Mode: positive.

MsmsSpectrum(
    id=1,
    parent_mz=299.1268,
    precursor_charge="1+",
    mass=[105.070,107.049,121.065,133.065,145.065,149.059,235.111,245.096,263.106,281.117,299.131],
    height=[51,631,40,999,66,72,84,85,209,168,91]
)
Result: C18H18O4, seen as [M+H]+. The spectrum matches Enterolactone, O=C1OCC(Cc2cccc(O)c2)C1Cc1cccc(O)c1 (MSI level 2). Compound class: Lignans, neolignans and related compounds / Furanoid lignans. RT 4.3 min.

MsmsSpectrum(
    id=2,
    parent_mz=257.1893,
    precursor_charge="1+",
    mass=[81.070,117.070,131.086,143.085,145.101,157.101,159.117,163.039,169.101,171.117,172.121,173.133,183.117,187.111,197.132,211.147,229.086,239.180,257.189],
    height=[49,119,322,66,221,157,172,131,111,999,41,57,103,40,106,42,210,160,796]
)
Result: Fragment formulas: 171.117 C13H15+, 131.086 C10H11+. Composition C18H25O+; not identified further. Confidence 1.00. RT 4.3 min.

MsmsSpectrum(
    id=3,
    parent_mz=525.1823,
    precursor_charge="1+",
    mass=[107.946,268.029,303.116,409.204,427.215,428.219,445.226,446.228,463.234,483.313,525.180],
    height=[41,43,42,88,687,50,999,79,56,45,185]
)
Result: No annotation. RT 4.2 min.

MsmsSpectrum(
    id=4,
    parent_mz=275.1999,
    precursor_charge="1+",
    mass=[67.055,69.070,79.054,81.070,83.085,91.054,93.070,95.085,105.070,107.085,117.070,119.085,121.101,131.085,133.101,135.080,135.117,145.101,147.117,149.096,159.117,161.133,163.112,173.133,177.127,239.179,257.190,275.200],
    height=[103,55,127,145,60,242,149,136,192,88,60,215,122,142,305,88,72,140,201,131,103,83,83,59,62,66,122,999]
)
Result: Composition C18H27O2+; not identified further. Class: Fatty Acyls. Confidence 1.00. RT 4.3 min.

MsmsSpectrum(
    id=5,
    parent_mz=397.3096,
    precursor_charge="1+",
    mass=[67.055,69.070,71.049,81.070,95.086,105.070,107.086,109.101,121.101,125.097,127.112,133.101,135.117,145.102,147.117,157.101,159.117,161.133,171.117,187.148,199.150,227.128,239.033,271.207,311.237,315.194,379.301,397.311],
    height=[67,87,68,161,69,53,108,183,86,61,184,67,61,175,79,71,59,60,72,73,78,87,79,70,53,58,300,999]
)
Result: Composition C27H41O2+; not identified further. Confidence 1.00. RT 4.2 min.

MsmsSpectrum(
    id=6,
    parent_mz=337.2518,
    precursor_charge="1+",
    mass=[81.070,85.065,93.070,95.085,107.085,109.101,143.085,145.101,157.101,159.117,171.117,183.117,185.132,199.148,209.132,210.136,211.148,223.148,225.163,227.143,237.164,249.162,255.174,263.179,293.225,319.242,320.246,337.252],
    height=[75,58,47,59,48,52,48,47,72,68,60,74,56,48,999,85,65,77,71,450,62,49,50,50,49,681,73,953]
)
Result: Assigned ions: 319.242 C24H31+, 227.143 C16H19O+, 223.148 C17H19+, 209.132 C16H17+, 183.117 C14H15+, 81.070 C6H9+. Tentative composition C24H33O+. May be an in-source fragment. Confidence 0.84. RT 4.3 min.

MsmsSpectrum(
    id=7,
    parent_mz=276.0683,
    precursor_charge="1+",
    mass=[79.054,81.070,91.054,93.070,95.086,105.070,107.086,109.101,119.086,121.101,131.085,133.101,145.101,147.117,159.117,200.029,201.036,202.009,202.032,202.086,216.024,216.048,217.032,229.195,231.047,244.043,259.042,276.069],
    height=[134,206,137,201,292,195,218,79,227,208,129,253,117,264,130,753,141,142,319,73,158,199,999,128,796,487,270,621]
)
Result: Fragment formulas: 244.043 C13H10NO2S+, 231.047 C13H11O2S+, 217.032 C12H9O2S+, 202.032 C11H8NOS+. Composition C14H14NO3S+; not identified further. Confidence 0.90. RT 4.2 min.

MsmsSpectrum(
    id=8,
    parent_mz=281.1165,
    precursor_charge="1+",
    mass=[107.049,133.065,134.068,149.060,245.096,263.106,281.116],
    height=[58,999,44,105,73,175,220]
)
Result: Fragments: 263.106 C18H15O2+, 245.096 C18H13O+, 149.060 C9H9O2+, 133.065 C9H9O+. Composition C18H17O3+; not identified further. Class: Furanoid lignans. Confidence 0.98. RT 4.3 min.

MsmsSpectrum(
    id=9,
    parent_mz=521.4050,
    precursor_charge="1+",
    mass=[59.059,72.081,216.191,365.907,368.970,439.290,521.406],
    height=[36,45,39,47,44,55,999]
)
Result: No annotation. RT 4.2 min.

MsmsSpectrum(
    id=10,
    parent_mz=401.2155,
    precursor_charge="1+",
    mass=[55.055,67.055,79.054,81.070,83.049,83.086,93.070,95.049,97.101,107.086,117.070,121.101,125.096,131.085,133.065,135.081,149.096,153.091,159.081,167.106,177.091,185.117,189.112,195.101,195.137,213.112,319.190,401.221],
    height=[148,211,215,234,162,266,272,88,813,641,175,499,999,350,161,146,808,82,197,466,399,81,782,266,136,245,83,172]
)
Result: C20H33O8+; most likely C20H32O8 as [M+H]+. No structure assigned. Confidence 0.92. RT 4.3 min.

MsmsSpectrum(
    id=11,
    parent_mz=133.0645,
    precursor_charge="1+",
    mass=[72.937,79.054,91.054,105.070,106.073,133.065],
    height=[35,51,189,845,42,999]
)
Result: Composition C9H9O+; not identified further. Confidence 1.00. RT 4.2 min.

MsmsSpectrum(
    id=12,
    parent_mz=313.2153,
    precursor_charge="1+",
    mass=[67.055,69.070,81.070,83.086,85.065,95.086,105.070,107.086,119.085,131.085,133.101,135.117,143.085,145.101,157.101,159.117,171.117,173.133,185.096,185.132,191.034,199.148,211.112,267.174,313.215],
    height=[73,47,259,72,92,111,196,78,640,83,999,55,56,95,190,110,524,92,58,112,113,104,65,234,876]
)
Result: Composition C21H29O2+; not identified further. Confidence 0.95. RT 4.3 min.

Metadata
Organism or sample type: Mus musculus
Acquired on: Q Exactive
Run details: latitude and longitude as deposited: 42.06 N, 87.67 W; extract: methanol-water (1:1); time: surgery; sleep: sleep deprivation; material: stool; strain: C57BL/6N; treatment: MV; method: C18 reverse phase, positive mode, Q Exactive
Project: ONR Primary - Stool
